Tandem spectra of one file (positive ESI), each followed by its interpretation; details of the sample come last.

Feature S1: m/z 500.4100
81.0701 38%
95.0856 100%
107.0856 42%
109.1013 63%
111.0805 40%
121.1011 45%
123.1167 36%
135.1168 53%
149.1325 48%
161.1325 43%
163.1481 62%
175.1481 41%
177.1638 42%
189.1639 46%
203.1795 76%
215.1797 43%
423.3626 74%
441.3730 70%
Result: Ion formula probably C32H54NO3+. Confidence 0.76. Observed at 329 s.
Fragment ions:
441.3730: C30H49O2+
423.3626: C30H47O+
215.1797: C16H23+
203.1795: C15H23+
189.1639: C14H21+
177.1638: C13H21+
175.1481: C13H19+
163.1481: C12H19+
161.1325: C12H17+
149.1325: C11H17+
135.1168: C10H15+
123.1167: C9H15+
121.1011: C9H13+
111.0805: C7H11O+
109.1013: C8H13+
107.0856: C8H11+
95.0856: C7H11+
81.0701: C6H9+

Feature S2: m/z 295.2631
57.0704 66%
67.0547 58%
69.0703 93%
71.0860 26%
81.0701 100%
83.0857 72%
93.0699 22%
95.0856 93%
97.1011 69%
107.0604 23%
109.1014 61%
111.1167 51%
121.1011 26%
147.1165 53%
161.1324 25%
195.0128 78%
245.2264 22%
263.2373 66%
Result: Ion formula C19H35O2+; adduct and structure open. Likely class: Fatty Acyls. Confidence 1.00. Observed at 336 s.
Fragment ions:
263.2373: C18H31O+
245.2264: C18H29+
161.1324: C12H17+
147.1165: C11H15+
121.1011: C9H13+
111.1167: C8H15+
109.1014: C8H13+
97.1011: C7H13+
95.0856: C7H11+
93.0699: C7H9+
83.0857: C6H11+
81.0701: C6H9+
71.0860: C5H11+
69.0703: C5H9+
67.0547: C5H7+
57.0704: C4H9+

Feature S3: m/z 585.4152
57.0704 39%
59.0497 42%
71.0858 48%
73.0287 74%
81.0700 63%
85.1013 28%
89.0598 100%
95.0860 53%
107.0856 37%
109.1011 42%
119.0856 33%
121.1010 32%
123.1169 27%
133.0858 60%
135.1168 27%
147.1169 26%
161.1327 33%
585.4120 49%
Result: Ion formula C36H57O6+; adduct and structure open. This ion alone may not settle the call. Confidence 0.91. Observed at 338 s.
Fragment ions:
585.4120: C36H57O6+ (precursor)
161.1327: C12H17+
147.1169: C11H15+
135.1168: C10H15+
123.1169: C9H15+
121.1010: C9H13+
119.0856: C9H11+
109.1011: C8H13+
107.0856: C8H11+
95.0860: C7H11+
85.1013: C6H13+
81.0700: C6H9+
73.0287: C3H5O2+
71.0858: C5H11+
59.0497: C3H7O+
57.0704: C4H9+

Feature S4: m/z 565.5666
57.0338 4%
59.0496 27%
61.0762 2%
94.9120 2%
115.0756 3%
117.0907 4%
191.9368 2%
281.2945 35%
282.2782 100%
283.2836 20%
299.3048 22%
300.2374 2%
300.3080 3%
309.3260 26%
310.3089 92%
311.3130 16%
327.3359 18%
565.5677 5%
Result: Likely formula C36H72N2O2 ([M+H]+, ion C36H73N2O2+). Likely class: Fatty Acyls. Confidence 1.00. Observed at 398 s.
Possible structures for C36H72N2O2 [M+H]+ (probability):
N-[2-(hexadecanoylamino)ethyl]octadecanamide, CCCCCCCCCCCCCCCCCC(=O)NCCNC(=O)CCCCCCCCCCCCCCC: 56%
none of these: 44%
Fragment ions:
565.5677: C36H73N2O2+ (precursor)
327.3359: C20H43N2O+
310.3089: C20H40NO+
309.3260: C20H41N2+
299.3048: C18H39N2O+
282.2782: C18H36NO+
281.2945: C18H37N2+
117.0907: C6H13O2+
59.0496: C3H7O+

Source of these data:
Species: Mus musculus
MS platform: Q Exactive
Preparation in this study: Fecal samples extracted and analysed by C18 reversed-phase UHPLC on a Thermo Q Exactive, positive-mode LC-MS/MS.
This injection: time: day 4 of sleep disruption; material: feces; treatment: sleep disruption; latitude and longitude as deposited: 42.06 N, 87.67 W; medium: regular chow diet; strain: C57BL/6N; method: C18 RP UHPLC, Q Exactive, positive mode
Title: ONR MouseStudy
